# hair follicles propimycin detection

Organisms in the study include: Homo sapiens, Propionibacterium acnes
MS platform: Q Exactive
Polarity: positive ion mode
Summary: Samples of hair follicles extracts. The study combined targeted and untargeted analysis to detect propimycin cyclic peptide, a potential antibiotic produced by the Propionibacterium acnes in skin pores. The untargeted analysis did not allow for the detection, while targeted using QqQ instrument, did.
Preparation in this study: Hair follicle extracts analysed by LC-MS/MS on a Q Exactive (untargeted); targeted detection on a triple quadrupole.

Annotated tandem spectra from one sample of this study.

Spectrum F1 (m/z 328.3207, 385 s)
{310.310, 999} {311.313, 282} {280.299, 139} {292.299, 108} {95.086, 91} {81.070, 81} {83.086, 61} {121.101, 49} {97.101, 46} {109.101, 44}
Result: C20H42NO2+; most likely C20H41NO2 as [M+H]+. No structure assigned. Likely class: Organooxygen compounds.
Fragment ions: 310.310: C20H40NO+ (H2O lost) | 292.299: C20H38N+ (2 H2O lost) | 280.299: C19H38N+ (CH4O2 lost) | 109.101: C8H13+ | 97.101: C7H13+ | 95.086: C7H11+ | 83.086: C6H11+ | 81.070: C6H9+

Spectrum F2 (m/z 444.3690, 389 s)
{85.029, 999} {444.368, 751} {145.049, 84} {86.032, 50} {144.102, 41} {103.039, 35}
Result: Level 3: CAR 18:0;O | C25H49NO5 | [M+H]+.
Fragment ions: 444.368: C25H50NO5+ (precursor) | 145.049: C6H9O4+ | 144.102: C7H14NO2+ | 85.029: C4H5O2+

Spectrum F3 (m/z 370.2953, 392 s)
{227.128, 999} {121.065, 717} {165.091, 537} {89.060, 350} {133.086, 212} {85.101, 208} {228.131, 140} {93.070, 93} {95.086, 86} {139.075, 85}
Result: C21H40NO4+; most likely C21H36O4 as [M+NH4]+. No structure assigned. Likely class: Phenol ethers.
Ranked candidates for C21H36O4 [M+NH4]+: CCCCCCC(C)(C)c1ccc(OCCOCCOCCO)cc1 (29%) | none of these (71%)
Fragment ions: 227.128: C12H19O4+ (C9H21N lost) | 165.091: C10H13O2+ | 139.075: C8H11O2+ | 121.065: C8H9O+ | 95.086: C7H11+ | 93.070: C7H9+ | 85.101: C6H13+

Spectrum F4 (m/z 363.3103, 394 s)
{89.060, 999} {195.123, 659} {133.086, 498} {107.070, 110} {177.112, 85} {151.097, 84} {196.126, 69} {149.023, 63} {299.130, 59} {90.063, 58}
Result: C20H43O5+; most likely C20H42O5 as [M+H]+. No structure assigned. Likely class: Organooxygen compounds.
Ranked candidates for C20H42O5 [M+H]+: 3,6,9,12-Tetraoxatetracosan-1-ol, CCCCCCCCCCCCOCCOCCOCCOCCO (30%) | 2-[2-[2-(2-dodecan-2-yloxyethoxy)ethoxy]ethoxy]ethanol, CCCCCCCCCCC(C)OCCOCCOCCOCCO (8%) | none of these (62%)
Fragment ions: 195.123: C8H19O5+ (C12H24 lost) | 151.097: C6H15O4+ | 107.070: C4H11O3+

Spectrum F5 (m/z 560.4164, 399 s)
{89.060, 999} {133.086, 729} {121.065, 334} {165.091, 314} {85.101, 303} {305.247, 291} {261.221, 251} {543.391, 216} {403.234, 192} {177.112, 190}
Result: C30H58NO8+; most likely C30H54O8 as [M+NH4]+. No structure assigned.
Fragment ions: 543.391: C30H55O8+ (NH3 lost) | 403.234: C20H35O8+ (C10H23N lost) | 305.247: C20H33O2+ | 261.221: C18H29O+ | 165.091: C10H13O2+ | 121.065: C8H9O+ | 85.101: C6H13+

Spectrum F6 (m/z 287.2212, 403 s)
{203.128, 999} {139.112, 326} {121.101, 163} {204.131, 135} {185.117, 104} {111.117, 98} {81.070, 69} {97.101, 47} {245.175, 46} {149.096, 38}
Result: C16H31O4+; most likely C16H30O4 as [M+H]+. No structure assigned. Likely class: Fatty Acyls.
Ranked candidates for C16H30O4 [M+H]+: Diisopropyl sebacate, CC(C)OC(=O)CCCCCCCCC(=O)OC(C)C (30%) | none of these (70%)
Fragment ions: 245.175: C13H25O4+ (C3H6 lost) | 203.128: C10H19O4+ (C6H12 lost) | 185.117: C10H17O3+ (C6H14O lost) | 139.112: C9H15O+ (C7H16O3 lost) | 111.117: C8H15+ (C8H16O4 lost) | 97.101: C7H13+ (C9H18O4 lost) | 81.070: C6H9+

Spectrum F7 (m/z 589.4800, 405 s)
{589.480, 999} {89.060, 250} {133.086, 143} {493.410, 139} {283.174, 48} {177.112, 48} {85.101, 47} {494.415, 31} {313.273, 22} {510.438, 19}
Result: Best ion formula, uncertain: C35H66NaO5+.
Fragment ions: 589.480: C35H66NaO5+ (precursor) | 313.273: C19H37O3+ | 85.101: C6H13+

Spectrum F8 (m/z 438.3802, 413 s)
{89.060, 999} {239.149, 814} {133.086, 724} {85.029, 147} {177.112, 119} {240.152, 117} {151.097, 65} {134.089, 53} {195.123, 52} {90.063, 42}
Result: C23H52NO6+; most likely C23H48O6 as [M+NH4]+. No structure assigned. Likely class: Organooxygen compounds.
Ranked candidates for C23H48O6 [M+NH4]+: 2-[2-[2-[2-(2-tridecoxyethoxy)ethoxy]ethoxy]ethoxy]ethanol, CCCCCCCCCCCCCOCCOCCOCCOCCOCCO (13%) | CCCCCCCCCCCC(C)OCCOCCOCCOCCOCCO (in silico) (8%) | CCCCCCCC(CCCCC)OCCOCCOCCOCCOCCO (3%) | none of these (76%)
Fragment ions: 239.149: C10H23O6+ (C13H29N lost) | 195.123: C8H19O5+ | 151.097: C6H15O4+ | 85.029: C4H5O2+
